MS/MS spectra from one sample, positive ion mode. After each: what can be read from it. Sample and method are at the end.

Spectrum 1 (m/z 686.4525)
335.2162 (30) "C15H31N2O6+";
317.2057 (3);
273.1796 (100) "C13H25N2O4+";
255.1692 (8) "C13H23N2O3+";
229.1901 (9) "C12H25N2O2+";
229.1549 (3);
212.1637 (2);
211.1433 (7) "C11H19N2O2+";
185.1640 (6) "C10H21N2O+";
168.1376 (32) "C10H18NO+";
98.0960 (5) "C6H12N+"
Ion C30H64N5O12+, likely [2M+NH4]+ of C15H30N2O6; structure open. This ion alone may not settle the call. Retention 160 s.

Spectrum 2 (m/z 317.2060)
317.2059 (100) "C15H29N2O5+ (precursor)";
255.1694 (53) "C13H23N2O3+ loss of C2H6O2";
229.1904 (6) "C12H25N2O2+ loss of C3H4O3";
212.1638 (8) "C12H22NO2+";
170.1534 (5) "C10H20NO+";
168.1378 (7) "C10H18NO+";
142.1586 (3) "C9H20N+";
126.0910 (1);
118.0494 (5) "C4H8NO3+";
112.0753 (2);
107.0699 (8) "C4H11O3+";
98.0961 (3) "C6H12N+";
89.0595 (4) "C4H9O2+";
88.0391 (41) "C3H6NO2+"
Formula only (level 4): C15H28N2O5, [M+H]+. Retention 162 s.

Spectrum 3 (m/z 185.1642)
185.1643 (100) "C10H21N2O+ (precursor)";
168.1378 (30) "C10H18NO+ loss of NH3";
167.1062 (14);
144.1379 (7) "C8H18NO+ loss of C2H3N";
139.1113 (23) "C9H15O+ loss of CH6N2";
126.1273 (12) "C8H16N+ loss of C2H5NO";
126.0909 (11) "C7H12NO+ loss of C3H9N";
123.1164 (22) "C9H15+ loss of CH6N2O";
123.0801 (21);
121.1008 (12) "C9H13+ loss of CH8N2O";
112.1117 (15) "C7H14N+ loss of C3H7NO";
112.0753 (19) "C6H10NO+ loss of C4H11N";
111.1165 (10) "C8H15+ loss of C2H6N2O";
98.0961 (16) "C6H12N+ loss of C4H9NO";
98.0598 (7) "C5H8NO+ loss of C5H13N";
95.0853 (34) "C7H11+ loss of C3H10N2O";
83.0854 (13) "C6H11+";
81.0698 (9) "C6H9+"
Best ion formula, uncertain: C10H21N2O+. Retention 160 s.

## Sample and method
Species: Homo sapiens
Acquired on: Q Exactive
Preparation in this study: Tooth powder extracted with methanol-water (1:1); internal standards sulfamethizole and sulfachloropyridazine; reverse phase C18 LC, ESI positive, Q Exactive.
Run details: material: tooth powder; extract: methanol-water (1:1); clinical group: no disease reported; method: C18 reverse phase, ESI positive, Q Exactive
Project: phase2 1000 teeth
Keywords: Teeth, Stains
Repository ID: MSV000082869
